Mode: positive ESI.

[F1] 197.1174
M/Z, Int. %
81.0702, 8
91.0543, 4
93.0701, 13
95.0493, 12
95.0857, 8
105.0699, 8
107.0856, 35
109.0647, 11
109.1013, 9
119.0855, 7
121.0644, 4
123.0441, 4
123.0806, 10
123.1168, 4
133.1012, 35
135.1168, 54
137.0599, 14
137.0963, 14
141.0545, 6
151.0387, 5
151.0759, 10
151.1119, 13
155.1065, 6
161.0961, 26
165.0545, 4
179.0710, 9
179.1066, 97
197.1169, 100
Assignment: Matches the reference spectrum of Loliolide. Formula C11H16O3, ion [M+H]+, structure C1C(O)CC(C)(C)C2=CC(=O)OC12C. RT 0.5 min.

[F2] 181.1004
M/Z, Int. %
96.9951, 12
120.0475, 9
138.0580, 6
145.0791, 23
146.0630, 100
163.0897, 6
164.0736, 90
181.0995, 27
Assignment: Likely formula C6H16N2O2S ([M+H]+, ion C6H17N2O2S+). Confidence 0.77. RT 0.6 min.

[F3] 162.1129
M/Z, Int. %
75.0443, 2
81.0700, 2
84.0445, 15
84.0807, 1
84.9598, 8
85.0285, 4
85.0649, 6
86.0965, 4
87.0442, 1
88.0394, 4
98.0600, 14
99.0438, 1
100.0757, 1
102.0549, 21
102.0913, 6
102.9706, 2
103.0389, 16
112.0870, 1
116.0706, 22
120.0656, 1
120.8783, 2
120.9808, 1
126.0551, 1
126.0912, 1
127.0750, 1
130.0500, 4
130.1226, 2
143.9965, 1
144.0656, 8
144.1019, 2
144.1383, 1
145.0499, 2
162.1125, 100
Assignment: The ion is C7H16NO3+. Confidence 0.98. RT 0.7 min.

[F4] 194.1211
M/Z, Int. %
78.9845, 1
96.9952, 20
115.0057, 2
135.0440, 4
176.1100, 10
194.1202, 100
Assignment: Unassigned. RT 0.7 min.

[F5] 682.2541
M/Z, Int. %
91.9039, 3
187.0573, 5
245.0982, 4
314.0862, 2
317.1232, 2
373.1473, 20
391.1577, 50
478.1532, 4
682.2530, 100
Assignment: Unknown. RT 0.7 min.

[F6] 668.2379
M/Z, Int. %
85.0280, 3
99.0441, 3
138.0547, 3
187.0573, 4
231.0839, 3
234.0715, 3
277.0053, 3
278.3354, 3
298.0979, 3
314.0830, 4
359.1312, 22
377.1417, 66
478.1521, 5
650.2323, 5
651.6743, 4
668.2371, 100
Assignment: Unknown. RT 0.7 min.

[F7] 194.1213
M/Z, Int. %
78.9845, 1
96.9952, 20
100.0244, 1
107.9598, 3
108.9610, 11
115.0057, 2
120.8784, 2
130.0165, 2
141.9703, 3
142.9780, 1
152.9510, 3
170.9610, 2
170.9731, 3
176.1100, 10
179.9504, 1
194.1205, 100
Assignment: No annotation. RT 0.8 min.

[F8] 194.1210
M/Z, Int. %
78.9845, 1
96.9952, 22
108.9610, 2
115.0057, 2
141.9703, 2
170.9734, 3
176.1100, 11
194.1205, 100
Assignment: Unassigned. RT 0.9 min.

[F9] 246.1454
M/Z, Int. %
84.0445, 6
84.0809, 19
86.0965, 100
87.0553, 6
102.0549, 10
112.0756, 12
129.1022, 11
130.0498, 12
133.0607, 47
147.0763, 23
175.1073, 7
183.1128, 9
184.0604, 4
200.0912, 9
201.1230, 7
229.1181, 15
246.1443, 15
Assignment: Likely formula C10H19N3O4 ([M+H]+, ion C10H20N3O4+). Confidence 0.99. RT 0.9 min.

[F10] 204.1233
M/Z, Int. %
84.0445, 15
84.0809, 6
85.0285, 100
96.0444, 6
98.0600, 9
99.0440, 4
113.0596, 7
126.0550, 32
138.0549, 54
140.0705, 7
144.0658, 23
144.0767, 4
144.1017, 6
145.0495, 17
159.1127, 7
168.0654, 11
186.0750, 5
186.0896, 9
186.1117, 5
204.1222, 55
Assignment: The ion is C9H18NO4+. Confidence 1.00. RT 0.9 min.

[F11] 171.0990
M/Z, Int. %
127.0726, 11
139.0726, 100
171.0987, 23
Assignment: Likely formula C5H10N6O ([M+H]+, ion C5H11N6O+). Likely class: Triazines. Confidence 0.98. RT 0.9 min.
Structure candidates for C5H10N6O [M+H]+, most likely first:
  0.46 2-N-(methoxymethyl)-1,3,5-triazine-2,4,6-triamine, COCNc1nc(N)nc(N)n1
  0.54 none of these

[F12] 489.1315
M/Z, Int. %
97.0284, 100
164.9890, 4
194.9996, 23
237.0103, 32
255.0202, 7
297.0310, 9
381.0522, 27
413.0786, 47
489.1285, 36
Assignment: Not annotated. RT 1.0 min.

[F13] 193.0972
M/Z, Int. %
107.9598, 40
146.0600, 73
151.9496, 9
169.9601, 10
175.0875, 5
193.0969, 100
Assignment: The ion is C10H13N2O2+. Confidence 0.99. RT 1.0 min.

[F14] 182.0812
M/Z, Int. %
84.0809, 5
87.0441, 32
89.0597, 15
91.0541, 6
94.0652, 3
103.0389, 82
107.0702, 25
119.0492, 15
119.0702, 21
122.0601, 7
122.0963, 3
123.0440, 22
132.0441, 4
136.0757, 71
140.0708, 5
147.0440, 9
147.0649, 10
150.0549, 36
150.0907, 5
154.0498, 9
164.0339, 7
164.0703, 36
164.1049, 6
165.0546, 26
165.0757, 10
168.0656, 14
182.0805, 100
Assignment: Likely formula C9H11NO3 ([M+H]+, ion C9H12NO3+). Confidence 1.00. RT 1.0 min.
Structure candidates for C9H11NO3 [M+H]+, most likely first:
  0.45 Tyrosine, NC(Cc1ccc(O)cc1)C(=O)O
  0.55 none of these

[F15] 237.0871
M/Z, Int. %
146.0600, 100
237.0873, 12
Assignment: The ion is C11H13N2O4+. Confidence 0.99. RT 1.1 min.
Structure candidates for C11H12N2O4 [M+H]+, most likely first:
  0.34 3-(3-hydroxy-2-oxo-2,3-dihydro-1H-indol-3-yl)-alanine, NC(CC1(O)C(=O)Nc2ccccc21)C(=O)O
  0.06 O=C(O)C(Cc1c[nH]c2ccc(O)cc12)NO
  0.04 Formylkynurenine, NC(CC(=O)c1ccccc1NC=O)C(=O)O
  0.56 none of these

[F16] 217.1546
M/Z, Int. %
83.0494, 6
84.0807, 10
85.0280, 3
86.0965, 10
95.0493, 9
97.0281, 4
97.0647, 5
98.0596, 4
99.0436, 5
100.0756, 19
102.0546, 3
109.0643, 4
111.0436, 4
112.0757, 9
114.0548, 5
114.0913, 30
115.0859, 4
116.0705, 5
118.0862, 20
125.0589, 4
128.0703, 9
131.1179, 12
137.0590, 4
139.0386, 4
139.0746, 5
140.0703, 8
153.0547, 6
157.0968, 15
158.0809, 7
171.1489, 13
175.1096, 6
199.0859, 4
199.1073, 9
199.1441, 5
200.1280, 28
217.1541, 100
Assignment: Likely formula C10H20N2O3 ([M+H]+, ion C10H21N2O3+). Confidence 0.96. RT 1.2 min.
Structure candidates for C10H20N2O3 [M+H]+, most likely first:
  0.19 2-(5-aminopentanoylamino)-3-methylbutanoic acid, CC(C)C(NC(=O)CCCCN)C(=O)O
  0.81 none of these

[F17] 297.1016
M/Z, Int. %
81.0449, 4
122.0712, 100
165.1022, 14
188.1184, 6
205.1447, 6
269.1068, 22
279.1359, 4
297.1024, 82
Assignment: The ion is C12H17N4O3S+. Confidence 0.98. RT 1.2 min.

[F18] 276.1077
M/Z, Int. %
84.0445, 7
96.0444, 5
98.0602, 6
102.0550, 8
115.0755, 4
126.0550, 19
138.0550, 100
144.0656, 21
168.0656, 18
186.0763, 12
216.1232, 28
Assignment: The ion is C11H18NO7+. Likely class: Organooxygen compounds. Confidence 1.00. RT 1.3 min.

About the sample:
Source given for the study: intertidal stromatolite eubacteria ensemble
Instrument: Q Exactive
Setting: stromatolite barrage pool
Material: pool water (dissolved organic matter)
Site: S7
Method: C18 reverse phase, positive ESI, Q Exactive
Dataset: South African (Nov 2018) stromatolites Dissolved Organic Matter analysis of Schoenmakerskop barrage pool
